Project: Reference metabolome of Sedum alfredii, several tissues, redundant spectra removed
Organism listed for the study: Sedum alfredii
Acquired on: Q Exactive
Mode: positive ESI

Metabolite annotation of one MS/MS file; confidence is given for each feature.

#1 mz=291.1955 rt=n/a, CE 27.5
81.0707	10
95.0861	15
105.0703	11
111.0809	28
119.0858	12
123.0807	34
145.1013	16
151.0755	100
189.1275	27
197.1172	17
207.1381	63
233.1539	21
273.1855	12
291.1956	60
Ion formula C18H27O3+; adduct and structure open.
Annotated peaks: m/z 291.1956 precursor; m/z 273.1855 C18H25O2+ (loss of H2O); m/z 233.1539 C15H21O2+ (loss of C3H6O); m/z 207.1381 C13H19O2+ (loss of C5H8O); m/z 197.1172 C11H17O3+ (loss of C7H10); m/z 189.1275 C13H17O+ (loss of C5H10O2); m/z 151.0755 C9H11O2+ (loss of C9H16O); m/z 145.1013 C11H13+ (loss of C7H14O3); m/z 123.0807 C8H11O+ (loss of C10H16O2); m/z 119.0858 C9H11+ (loss of C9H16O3); m/z 111.0809 C7H11O+ (loss of C11H16O2); m/z 105.0703 C8H9+ (loss of C10H18O3); m/z 95.0861 C7H11+ (loss of C11H16O3); m/z 81.0707 C6H9+

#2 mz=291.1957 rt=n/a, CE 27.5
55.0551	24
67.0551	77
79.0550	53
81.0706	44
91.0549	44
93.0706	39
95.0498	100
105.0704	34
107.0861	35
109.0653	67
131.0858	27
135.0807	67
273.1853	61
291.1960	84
Ion formula C18H27O3+; adduct and structure open.
Annotated peaks: m/z 291.1960 precursor; m/z 273.1853 C18H25O2+ (loss of H2O); m/z 135.0807 C9H11O+ (loss of C9H16O2); m/z 131.0858 C10H11+ (loss of C8H16O3); m/z 109.0653 C7H9O+ (loss of C11H18O2); m/z 107.0861 C8H11+ (loss of C10H16O3); m/z 105.0704 C8H9+ (loss of C10H18O3); m/z 95.0498 C6H7O+ (loss of C12H20O2); m/z 93.0706 C7H9+ (loss of C11H18O3); m/z 91.0549 C7H7+; m/z 81.0706 C6H9+; m/z 79.0550 C6H7+; m/z 67.0551 C5H7+; m/z 55.0551 C4H7+

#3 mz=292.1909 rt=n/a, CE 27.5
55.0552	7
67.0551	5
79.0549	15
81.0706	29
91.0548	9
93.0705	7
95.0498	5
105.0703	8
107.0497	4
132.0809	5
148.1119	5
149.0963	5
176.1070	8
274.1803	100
Ion C17H26NO3+, likely [M+H]+ of C17H25NO3; structure open.
Annotated peaks: m/z 274.1803 C17H24NO2+ (loss of H2O); m/z 176.1070 C11H14NO+ (loss of C6H12O2); m/z 149.0963 C10H13O+ (loss of C7H13NO2); m/z 148.1119 C10H14N+ (loss of C7H12O3); m/z 132.0809 C9H10N+ (loss of C8H16O3); m/z 107.0497 C7H7O+ (loss of C10H19NO2); m/z 105.0703 C8H9+ (loss of C9H17NO3); m/z 95.0498 C6H7O+ (loss of C11H19NO2); m/z 93.0705 C7H9+ (loss of C10H17NO3); m/z 91.0548 C7H7+; m/z 81.0706 C6H9+; m/z 79.0549 C6H7+; m/z 67.0551 C5H7+; m/z 55.0552 C4H7+

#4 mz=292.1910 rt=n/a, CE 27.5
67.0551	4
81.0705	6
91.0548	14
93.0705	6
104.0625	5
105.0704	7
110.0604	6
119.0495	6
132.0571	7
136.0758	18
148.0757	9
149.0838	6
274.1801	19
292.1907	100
Ion formula C17H26NO3+; adduct and structure open.
Annotated peaks: m/z 292.1907 precursor; m/z 274.1801 C17H24NO2+ (loss of H2O); m/z 149.0838 C9H11NO+•; m/z 148.0757 C9H10NO+ (loss of C8H16O2); m/z 136.0758 C8H10NO+ (loss of C9H16O2); m/z 132.0571 C9H8O+•; m/z 119.0495 C8H7O+ (loss of C9H19NO2); m/z 110.0604 C6H8NO+ (loss of C11H18O2); m/z 105.0704 C8H9+ (loss of C9H17NO3); m/z 104.0625 C8H8+•; m/z 93.0705 C7H9+ (loss of C10H17NO3); m/z 91.0548 C7H7+; m/z 81.0705 C6H9+; m/z 67.0551 C5H7+

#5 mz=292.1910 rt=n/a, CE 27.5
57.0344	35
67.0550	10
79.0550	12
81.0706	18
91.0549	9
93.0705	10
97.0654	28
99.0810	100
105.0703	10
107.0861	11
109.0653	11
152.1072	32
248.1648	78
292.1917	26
Ion formula C17H26NO3+; adduct and structure open.
Annotated peaks: m/z 292.1917 precursor; m/z 248.1648 C15H22NO2+ (loss of C2H4O); m/z 152.1072 C9H14NO+ (loss of C8H12O2); m/z 109.0653 C7H9O+ (loss of C10H17NO2); m/z 107.0861 C8H11+ (loss of C9H15NO3); m/z 105.0703 C8H9+ (loss of C9H17NO3); m/z 99.0810 C6H11O+ (loss of C11H15NO2); m/z 97.0654 C6H9O+ (loss of C11H17NO2); m/z 93.0705 C7H9+ (loss of C10H17NO3); m/z 91.0549 C7H7+; m/z 81.0706 C6H9+; m/z 79.0550 C6H7+; m/z 67.0550 C5H7+; m/z 57.0344 C3H5O+

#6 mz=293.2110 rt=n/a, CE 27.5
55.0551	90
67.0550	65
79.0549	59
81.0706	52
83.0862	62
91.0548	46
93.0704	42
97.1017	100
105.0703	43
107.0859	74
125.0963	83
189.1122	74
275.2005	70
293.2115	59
Ion formula C18H29O3+; adduct and structure open.
Annotated peaks: m/z 293.2115 precursor; m/z 275.2005 C18H27O2+ (loss of H2O); m/z 125.0963 C8H13O+ (loss of C10H16O2); m/z 107.0859 C8H11+ (loss of C10H18O3); m/z 105.0703 C8H9+ (loss of C10H20O3); m/z 97.1017 C7H13+ (loss of C11H16O3); m/z 93.0704 C7H9+; m/z 91.0548 C7H7+; m/z 83.0862 C6H11+; m/z 81.0706 C6H9+; m/z 79.0549 C6H7+; m/z 67.0550 C5H7+; m/z 55.0551 C4H7+

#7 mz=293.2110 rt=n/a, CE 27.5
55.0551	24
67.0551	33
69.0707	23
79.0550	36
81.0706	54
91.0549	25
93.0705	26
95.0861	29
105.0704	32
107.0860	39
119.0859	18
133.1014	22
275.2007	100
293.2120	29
Ion formula C18H29O3+; adduct and structure open. Class: Fatty Acyls.
Annotated peaks: m/z 293.2120 precursor; m/z 275.2007 C18H27O2+ (loss of H2O); m/z 133.1014 C10H13+ (loss of C8H16O3); m/z 119.0859 C9H11+ (loss of C9H18O3); m/z 107.0860 C8H11+ (loss of C10H18O3); m/z 105.0704 C8H9+ (loss of C10H20O3); m/z 95.0861 C7H11+ (loss of C11H18O3); m/z 93.0705 C7H9+; m/z 91.0549 C7H7+; m/z 81.0706 C6H9+; m/z 79.0550 C6H7+; m/z 69.0707 C5H9+; m/z 67.0551 C5H7+; m/z 55.0551 C4H7+

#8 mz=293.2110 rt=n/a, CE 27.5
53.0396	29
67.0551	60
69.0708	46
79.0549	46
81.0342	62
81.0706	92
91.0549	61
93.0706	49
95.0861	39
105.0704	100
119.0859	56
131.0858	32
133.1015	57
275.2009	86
Ion formula C18H29O3+; adduct and structure open. Class: Fatty Acyls.
Annotated peaks: m/z 275.2009 C18H27O2+ (loss of H2O); m/z 133.1015 C10H13+ (loss of C8H16O3); m/z 131.0858 C10H11+ (loss of C8H18O3); m/z 119.0859 C9H11+ (loss of C9H18O3); m/z 105.0704 C8H9+ (loss of C10H20O3); m/z 95.0861 C7H11+ (loss of C11H18O3); m/z 93.0706 C7H9+; m/z 91.0549 C7H7+; m/z 81.0706 C6H9+; m/z 81.0342 C5H5O+; m/z 79.0549 C6H7+; m/z 69.0708 C5H9+; m/z 67.0551 C5H7+; m/z 53.0396 C4H5+
